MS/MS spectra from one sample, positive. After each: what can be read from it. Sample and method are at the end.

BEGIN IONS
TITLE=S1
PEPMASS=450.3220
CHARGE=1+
414.3010 999 C26H40NO3+ loss of 2 H2O
432.3116 376 C26H42NO4+ loss of H2O
415.3040 262
339.2690 145 C24H35O+ loss of C2H9NO4
433.3139 104
76.0393 82 C2H6NO2+
158.0824 55 C7H12NO3+
321.2585 50 C24H33+ loss of C2H11NO5
340.2706 47
201.1635 43 C15H21+
175.1490 43
416.3056 41
450.3248 33 C26H44NO5+ (precursor)
215.1795 32 C16H23+
END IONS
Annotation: Putatively Glycoursodeoxycholic acid (C26H43NO5, [M+H]+): CC(CCC(=O)NCC(=O)O)C1CCC2C3C(O)CC4CC(O)CCC4(C)C3CCC12C The spectrum does not separate it from Glycohyodeoxycholic acid (CC(CCC(=O)NCC(=O)O)C1CCC2C3CC(O)C4CC(O)CCC4(C)C3CCC12C). Compound class: Lipids and lipid-like molecules > Steroids and steroid derivatives. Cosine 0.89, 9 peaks. RT = 5.1 min Energy setting: 20.

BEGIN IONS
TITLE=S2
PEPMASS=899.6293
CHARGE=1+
432.3108 999 C26H42NO4+
450.3209 812
414.3011 541 C26H40NO3+
899.6298 427 C52H87N2O10+ (precursor)
433.3156 314
451.3253 183
415.3030 151
89.0601 106
133.0872 76
434.3157 73
147.1008 52 C7H15O3+
END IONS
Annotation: Ion formula probably C52H87N2O10+. Confidence 0.66. RT = 5.1 min Energy setting: 20.

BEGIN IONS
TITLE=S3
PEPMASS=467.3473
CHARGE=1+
414.2999 999 C26H40NO3+ loss of 2 H2O + NH3
432.3107 505 C26H42NO4+ loss of H2O + NH3
415.3031 296
450.3213 251 C26H44NO5+ loss of NH3
433.3142 157
339.2673 109
451.3238 82
158.0826 49 C7H12NO3+
201.1638 45 C15H21+
416.3088 40
76.0394 37 C2H6NO2+
321.2568 36
434.3167 31
340.2714 25
END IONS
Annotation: C26H43NO5, [M+NH4]+: Glycoursodeoxycholic acid or an isomer (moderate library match). CC(CCC(=O)NCC(=O)O)C1CCC2C3C(O)CC4CC(O)CCC4(C)C3CCC12C. Compound class: Lipids and lipid-like molecules > Steroids and steroid derivatives. RT = 5.2 min Energy setting: 20.

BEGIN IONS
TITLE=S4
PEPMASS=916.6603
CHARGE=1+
450.3221 999
899.6344 464 C52H87N2O10+ loss of NH3
467.3474 388
451.3227 318
432.3116 312
900.6378 226
468.3532 145
89.0595 142
901.6450 107
916.6591 106 C52H90N3O10+ (precursor)
433.3138 101
133.0863 98
257.1028 95 C12H17O6+
414.3021 89 C26H40NO3+
END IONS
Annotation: Ion formula C52H90N3O10+; adduct and structure open. This ion alone may not settle the call. Confidence 0.93. RT = 5.2 min Energy setting: 20.

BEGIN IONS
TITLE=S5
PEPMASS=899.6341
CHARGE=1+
432.3109 999 C26H42NO4+
450.3216 876
899.6342 649 C52H87N2O10+ (precursor)
414.3003 490 C26H40NO3+
433.3144 265
451.3255 256
415.3025 118
434.3181 55
452.3269 48
89.0595 30
147.1021 24
416.3074 23
END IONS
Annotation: Ion formula probably C52H87N2O10+. Confidence 0.66. RT = 5.2 min Energy setting: 20.

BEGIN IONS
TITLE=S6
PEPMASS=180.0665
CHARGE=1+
105.0337 999 C7H5O+ loss of C2H5NO2
135.0566 95
106.0372 80
96.0447 63 C5H6NO+ loss of C4H4O2
78.0337 62 C5H4N+ loss of C4H6O3
95.0492 55 C6H7O+ loss of C3H3NO2
77.0384 39
124.0405 37
END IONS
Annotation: Ion formula C9H10NO3+; adduct and structure open. Likely class: Benzene and substituted derivatives. Confidence 1.00. RT = 5.2 min Energy setting: 20.

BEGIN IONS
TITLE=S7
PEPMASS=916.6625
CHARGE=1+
450.3227 999
899.6367 545 C52H87N2O10+ loss of NH3
467.3481 446
900.6393 350 C51H86N3O10+ loss of CH4
432.3124 304
451.3260 301
468.3526 120
916.6584 100 C52H90N3O10+ (precursor)
901.6471 84
414.3022 82 C26H40NO3+
452.3243 66
433.3162 64
89.0600 62
133.0887 50
END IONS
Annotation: Ion formula C52H90N3O10+; adduct and structure open. This ion alone may not settle the call. Confidence 0.98. RT = 5.2 min Energy setting: 20.

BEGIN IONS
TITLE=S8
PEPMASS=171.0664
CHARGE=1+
171.0674 999 C9H7N4+ (precursor)
129.0452 105 C8H5N2+ loss of CH2N2
117.0459 77 C7H5N2+ loss of C2H2N2
95.0126 58
144.0557 56 C8H6N3+ loss of HCN
130.0401 49 C7H4N3+ loss of C2H3N
90.0338 36 C6H4N+ loss of C3H3N3
89.0390 32 C7H5+ loss of C2H2N4
116.0497 29 C8H6N+ loss of CHN3
102.0338 23 C7H4N+ loss of C2H3N3
143.0617 22
END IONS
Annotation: Ion formula C9H7N4+; adduct and structure open. Confidence 0.99. RT = 5.5 min Energy setting: 20.

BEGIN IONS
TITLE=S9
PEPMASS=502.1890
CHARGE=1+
143.1075 999 C8H15O2+
125.0965 406 C8H13O+
309.1333 260 C16H21O6+ loss of C6H11NO6
467.1553 251 C22H27O11+ loss of H2O + NH3
149.0231 234 C8H5O3+
161.1168 166 C8H17O3+
502.1917 144 C22H32NO12+ (precursor)
151.0766 133 C9H11O2+
289.1801 126 C18H25O3+
144.1105 118
307.1913 112 C18H27O4+ loss of C4H5NO8
243.0858 97 C11H15O6+
167.0336 82 C8H7O4+
97.1016 72 C7H13+
END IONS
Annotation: Ion C22H32NO12+, likely [M+NH4]+ of C22H28O12; structure open. Likely class: Organooxygen compounds. Confidence 0.95. RT = 5.5 min Energy setting: 20.

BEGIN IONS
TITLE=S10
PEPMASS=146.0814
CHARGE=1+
86.0600 999 C4H8NO+ from *CCNC(C)=O
87.0439 71 C4H7O2+ from *CCCC(=O)O
69.0336 39 C4H5O+ loss of C2H7NO2
87.0635 37
104.0705 23 C4H10NO2+ loss of C2H2O
END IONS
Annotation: [M+H]+ of 4-acetamidobutanoate (C6H11NO3); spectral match. CC(=O)NCCCC(=O)O. Compound class: Organic acids and derivatives / Carboxylic acids and derivatives. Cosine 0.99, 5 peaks. RT = 5.5 min Energy setting: 20.

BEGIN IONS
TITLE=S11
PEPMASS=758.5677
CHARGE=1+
758.5685 999 C42H81NO8P+ (precursor)
184.0736 726 C5H15NO4P+
89.0596 266
133.0861 250
147.1017 137 C7H15O3+
103.0754 136 C5H11O2+
177.1128 101
191.1284 83 C9H19O4+
101.0597 72 C5H9O2+
145.1228 55 C8H17O2+
115.1126 53 C7H15O+
185.0757 52
101.0961 47 C6H13O+
73.0647 47 C4H9O+
END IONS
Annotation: Ion C42H81NO8P+, likely [M+H]+ of C42H80NO8P; structure open. Likely class: Glycerophospholipids. Confidence 0.92. RT = 5.5 min Energy setting: 20.

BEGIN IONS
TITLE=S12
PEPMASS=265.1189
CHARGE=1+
130.0504 999 C5H8NO3+ from *C(CCC(N)=O)C(=O)O
91.0542 343 C7H7+ benzyl/tropylium
84.0444 291 C4H6NO+ loss of C9H11NO3
136.0762 128 C8H10NO+ from *NC(=O)Cc1ccccc1
147.0771 124 C5H11N2O3+ from *NC(CCC(N)=O)C(=O)O
129.0667 98 C5H9N2O2+ loss of C8H8O2
101.0712 59 C4H9N2O+ loss of C9H8O3
131.0538 53
83.0608 31 C4H7N2+ loss of C9H10O4
92.0574 24
102.0548 24 C4H8NO2+ loss of C9H9NO2
265.1170 21 C13H17N2O4+ (precursor)
END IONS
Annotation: Putatively Phenylacetylglutamine (C13H16N2O4, [M+H]+): NC(=O)CCC(NC(=O)Cc1ccccc1)C(=O)O. Class: Organic acids and derivatives > Carboxylic acids and derivatives. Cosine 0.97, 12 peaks. RT = 5.6 min Energy setting: 20.

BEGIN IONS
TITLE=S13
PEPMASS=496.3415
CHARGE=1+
496.3403 999 C24H51NO7P+ (precursor)
184.0737 824 C5H15NO4P+
104.1072 446 C5H14NO+
185.0768 54
478.3289 49 C24H49NO6P+ loss of H2O
86.0964 29
105.1104 21
494.3254 20
END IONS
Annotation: Fragments are those of a lysophosphatidylcholine. Mass fits LPC 16:0, C24H50NO7P, as [M+H]+. RT = 5.6 min Energy setting: 20.

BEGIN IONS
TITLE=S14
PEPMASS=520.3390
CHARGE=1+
184.0737 999 C5H15NO4P+
520.3410 723 C26H51NO7P+ (precursor)
104.1073 616 C5H14NO+
185.0770 44
86.0962 37
502.3299 37
105.1102 36
504.3458 24
END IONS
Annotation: Fragments are those of a lysophosphatidylcholine. Mass fits LPC 18:2, C26H50NO7P, as [M+H]+. RT = 5.6 min Energy setting: 20.

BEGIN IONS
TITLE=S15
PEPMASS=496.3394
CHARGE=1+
496.3398 999 C24H51NO7P+ (precursor)
184.0734 970 C5H15NO4P+
104.1070 590 C5H14NO+
478.3291 56 C24H49NO6P+ loss of H2O
185.0763 48
494.3248 40
105.1102 29
86.0966 24
258.1089 22
END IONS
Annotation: Fragments are those of a lysophosphatidylcholine. Mass fits LPC 16:0, C24H50NO7P, as [M+H]+. RT = 5.6 min Energy setting: 20.

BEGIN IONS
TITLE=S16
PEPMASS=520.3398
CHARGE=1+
184.0737 999 C5H15NO4P+
520.3401 760 C26H51NO7P+ (precursor)
104.1071 656 C5H14NO+
185.0769 46
502.3298 44 C26H49NO6P+ loss of H2O
105.1105 33
86.0962 31
END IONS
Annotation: lysophosphatidylcholine; LPC 18:2; C26H50NO7P; [M+H]+. RT = 5.6 min Energy setting: 20.

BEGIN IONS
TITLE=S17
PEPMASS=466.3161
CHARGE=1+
412.2848 999 C26H38NO3+ loss of 3 H2O
430.2957 561 C26H40NO4+ loss of 2 H2O
337.2523 309 C24H33O+ loss of C2H11NO5
413.2872 298
448.3053 251 C26H42NO5+ loss of H2O
466.3176 243 C26H44NO6+ (precursor)
414.2986 198
431.2983 148
184.0734 131
432.3079 125
104.1072 98
319.2409 95 C24H31+ loss of C2H13NO6
338.2562 90
158.0815 90 C7H12NO3+
END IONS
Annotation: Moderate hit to glycocholic acid, CC(CCC(=O)NCC(=O)O)C1CCC2C3C(O)CC4CC(O)CCC4(C)C3CC(O)C12C; C26H43NO6 as [M+H]+. The formula is firmer than the structure. Belongs to Lipids and lipid-like molecules > Steroids and steroid derivatives. RT = 5.6 min Energy setting: 20.

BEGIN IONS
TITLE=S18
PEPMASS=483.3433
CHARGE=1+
412.2847 999 C26H38NO3+ loss of H9NO3
466.3168 827 C26H44NO6+ loss of NH3
430.2955 460 C26H40NO4+ loss of 2 H2O + NH3
413.2882 266
467.3198 249
448.3057 228 C26H42NO5+ loss of H2O + NH3
337.2517 219
431.2992 125
104.1072 87 C5H14NO+
449.3089 71
184.0736 69
338.2571 61
319.2409 52
414.2898 45
END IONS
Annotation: Ion formula C26H47N2O6+; adduct and structure open. Likely class: Steroids and steroid derivatives. Confidence 1.00. RT = 5.6 min Energy setting: 20.

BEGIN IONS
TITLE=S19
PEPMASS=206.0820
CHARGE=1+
130.0669 999 C9H8N+ indolylmethyl (quinolinium)
118.0657 727 C8H8N+ from *c1c[nH]c2ccccc12
160.0757 386 C10H10NO+ loss of CH2O2
188.0715 334 C11H10NO2+ loss of H2O
206.0808 295 C11H12NO3+ (precursor)
132.0811 247 C9H10N+ from *Cc1c[nH]c2ccccc12
170.0605 233 C11H8NO+ loss of 2 H2O
END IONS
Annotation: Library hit: Indolelactic acid; C11H11NO3; [M+H]+; O=C(O)C(O)Cc1c[nH]c2ccccc12. Class: Organoheterocyclic compounds > Indoles and derivatives. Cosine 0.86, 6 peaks. RT = 5.7 min Energy setting: 20.

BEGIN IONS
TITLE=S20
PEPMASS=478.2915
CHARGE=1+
478.2933 999 C23H45NO7P+ (precursor)
337.2727 908 C21H37O3+ loss of C2H8NO4P
104.1073 333 C5H14NO+
339.2888 284 C21H39O3+ loss of C2H6NO4P
412.2846 253 C19H43NO6P+ loss of C4H2O
466.3159 238
338.2765 238
184.0732 212 C5H15NO4P+
460.2832 194 C23H43NO6P+ loss of H2O
430.2956 116
341.3058 95 C21H41O3+ loss of C2H4NO4P
340.2935 93
95.0856 86 C7H11+
448.3091 71
END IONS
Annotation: Ion formula C23H45NO7P+; adduct and structure open. Likely class: Glycerophospholipids. Confidence 0.93. RT = 5.7 min Energy setting: 20.

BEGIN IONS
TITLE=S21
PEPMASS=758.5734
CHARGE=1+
758.5698 999 C42H81NO8P+ (precursor)
184.0737 799 C5H15NO4P+
89.0598 130
496.3389 126 C24H51NO7P+
133.0859 74
103.0748 63 C5H11O2+
185.0762 52
756.5512 40
497.3425 34
85.0641 30
191.1288 30
101.0978 27
END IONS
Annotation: Level 3: PC 34:2 | C42H80NO8P | [M+H]+. RT = 5.8 min Energy setting: 20.

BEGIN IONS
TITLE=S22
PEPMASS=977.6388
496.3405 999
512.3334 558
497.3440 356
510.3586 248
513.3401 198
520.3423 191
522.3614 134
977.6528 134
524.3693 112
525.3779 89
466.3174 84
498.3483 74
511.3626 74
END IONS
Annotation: No annotation. RT = 5.8 min Energy setting: 20.

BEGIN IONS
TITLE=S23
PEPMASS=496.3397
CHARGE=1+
184.0738 999 C5H15NO4P+
496.3408 978 C24H51NO7P+ (precursor)
104.1072 622 C5H14NO+
185.0770 55
478.3300 50 C24H49NO6P+ loss of H2O
494.3252 40
105.1108 33
86.0964 33
END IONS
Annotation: Lipid: LPC 16:0 (C24H50NO7P, [M+H]+). May be an in-source fragment of S22. RT = 5.8 min Energy setting: 20.

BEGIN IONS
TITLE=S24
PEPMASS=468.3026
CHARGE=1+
468.3092 999 C22H47NO7P+ (precursor)
412.2849 713 C19H43NO6P+ loss of C3H4O
184.0732 669 C5H15NO4P+
414.3000 583 C19H45NO6P+ loss of C3H2O
104.1071 551 C5H14NO+
430.2950 421 C19H45NO7P+ loss of C3H2
432.3096 343
337.2516 215 C17H38O4P+ loss of C5H9NO3
413.2886 206
415.3033 173
466.3201 170
448.3058 159
450.3230 152
431.2960 98
END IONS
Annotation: Ion formula C22H47NO7P+; adduct and structure open. Likely class: Glycerophospholipids. Confidence 1.00. RT = 5.9 min Energy setting: 20.

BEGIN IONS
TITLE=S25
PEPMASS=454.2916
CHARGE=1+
313.2730 999 C19H37O3+ loss of C2H8NO4P
454.2926 781 C21H45NO7P+ (precursor)
155.0110 450 C3H8O5P+
223.1693 410 C14H23O2+
337.2739 313
339.2899 261
417.2395 238
419.2534 222 C21H40O6P+ loss of H2O + NH3
END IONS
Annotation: Fragments are those of a lysophosphatidylethanolamine. Mass fits LPE 16:0, C21H44NO7P, as [M+H]+. RT = 5.9 min Energy setting: 20.

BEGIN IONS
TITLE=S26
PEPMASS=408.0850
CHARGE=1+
408.0840 999 C19H19ClNO7+ (precursor)
286.0250 631 C15H9ClNO3+ loss of C4H10O4
304.0359 432 C15H11ClNO4+ loss of C4H8O3
288.0213 215
362.0431 149 C17H13ClNO6+ loss of C2H6O
306.0343 146 C18H9ClNO2+ loss of CH10O5
287.0291 139
305.0422 79
END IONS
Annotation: Ion C19H19ClNO7+, likely [M+H]+ of C19H18ClNO7; structure open. Likely class: Benzene and substituted derivatives. Confidence 0.97. RT = 6.0 min Energy setting: 20.
Chance of each structure for C19H18ClNO7 [M+H]+: CCOC(=O)c1c(COCC(=O)O)nc(C)c(C(=O)O)c1-c1ccccc1Cl: 49%; CCOC(=O)c1c(C)nc(CO)c(C(=O)OCC(=O)O)c1-c1ccccc1Cl (in silico): 3%; other: 48%

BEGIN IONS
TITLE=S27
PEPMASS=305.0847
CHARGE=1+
129.0554 999 C6H9O3+ loss of C6H8O6
141.0191 82 C6H5O4+ loss of C6H12O5
85.0289 67 C4H5O2+
130.0587 66
101.0593 57 C5H9O2+
END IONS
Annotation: Ion C12H17O9+, likely [M+H]+ of C12H16O9; structure open. Likely class: Organooxygen compounds. Confidence 0.96. RT = 6.1 min Energy setting: 20.
Chance of each structure for C12H16O9 [M+H]+: CC1=C(OC2OC(C(=O)O)C(O)C(O)C2O)C(=O)C(C)O1 (in silico): 16%; other: 84%

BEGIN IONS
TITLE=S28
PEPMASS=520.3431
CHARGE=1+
184.0736 999 C5H15NO4P+
520.3398 771 C26H51NO7P+ (precursor)
104.1071 758 C5H14NO+
502.3317 45 C26H49NO6P+ loss of H2O
185.0771 42
86.0964 39 C5H12N+
105.1105 35
504.3455 23
END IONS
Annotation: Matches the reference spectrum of LPC 18:2: C26H50NO7P, ion [M+H]+. (lysophosphatidylcholine). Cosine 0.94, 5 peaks. RT = 6.1 min Energy setting: 20.

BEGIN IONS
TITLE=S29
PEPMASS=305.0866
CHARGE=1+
129.0551 999 C6H9O3+ loss of C6H8O6
141.0199 104 C6H5O4+ loss of C6H12O5
101.0595 55 C5H9O2+
130.0590 51
113.0607 46 C6H9O2+ loss of C6H8O7
85.0283 42 C4H5O2+
END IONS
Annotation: Ion C12H17O9+, likely [M+H]+ of C12H16O9; structure open. Likely class: Organooxygen compounds. Confidence 0.95. RT = 6.1 min Energy setting: 20.
Chance of each structure for C12H16O9 [M+H]+: CC1=C(OC2OC(C(=O)O)C(O)C(O)C2O)C(=O)C(C)O1 (in silico): 16%; other: 84%

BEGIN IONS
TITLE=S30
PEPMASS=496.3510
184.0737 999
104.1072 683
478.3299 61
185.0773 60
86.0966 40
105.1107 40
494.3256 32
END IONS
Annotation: No annotation. RT = 6.3 min Energy setting: 20.

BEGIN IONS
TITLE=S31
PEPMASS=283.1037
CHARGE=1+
151.0617 999 C6H7N4O+ loss of C5H8O4
154.0615 325 C6H8N3O2+ loss of C5H7NO3
112.0511 296 C4H6N3O+ loss of C7H9NO4
152.0634 65
107.0492 27
115.0391 20
END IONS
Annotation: Ion C11H15N4O5+, likely [M+H]+ of C11H14N4O5; structure open. Confidence 0.97. RT = 6.3 min Energy setting: 20.
Chance of each structure for C11H14N4O5 [M+H]+: 6-O-methylinosine, COc1ncnc2c1ncn2C1OC(CO)C(O)C1O: 10%; 1-Methylinosine, Cn1cnc2c(ncn2C2OC(CO)C(O)C2O)c1=O: 9%; other: 81%

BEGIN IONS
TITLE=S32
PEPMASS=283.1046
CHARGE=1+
151.0621 999 C6H7N4O+ loss of C5H8O4
112.0508 201 C4H6N3O+ loss of C7H9NO4
154.0619 173 C6H8N3O2+ loss of C5H7NO3
152.0641 57
110.0355 21
END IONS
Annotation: Ion C11H15N4O5+, likely [M+H]+ of C11H14N4O5; structure open. Confidence 0.97. RT = 6.3 min Energy setting: 20.
Chance of each structure for C11H14N4O5 [M+H]+: 6-O-methylinosine, COc1ncnc2c1ncn2C1OC(CO)C(O)C1O: 10%; 1-Methylinosine, Cn1cnc2c(ncn2C2OC(CO)C(O)C2O)c1=O: 9%; other: 81%

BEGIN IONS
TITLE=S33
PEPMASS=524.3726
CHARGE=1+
184.0737 999 C5H15NO4P+
524.3716 921 C26H55NO7P+ (precursor)
522.3557 887
104.1072 813 C5H14NO+
185.0773 80
105.1105 59
504.3458 45
521.3452 43
506.3607 43 C26H53NO6P+ loss of H2O
86.0966 36
258.1098 21
END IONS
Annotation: [M+H]+ of LPC 18:0, C26H54NO7P (rule-based lipid annotation). RT = 6.4 min Energy setting: 20.

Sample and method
Organism or sample type: Homo sapiens
Mass spectrometer: Bruker Impact II QqTOF
Clinical group: decompensated NAFLD-related cirrhosis
Material: serum
Method: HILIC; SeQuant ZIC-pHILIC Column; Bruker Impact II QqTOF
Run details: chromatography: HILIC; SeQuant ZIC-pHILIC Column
Data set: Cirrhosis-related metabolomics study
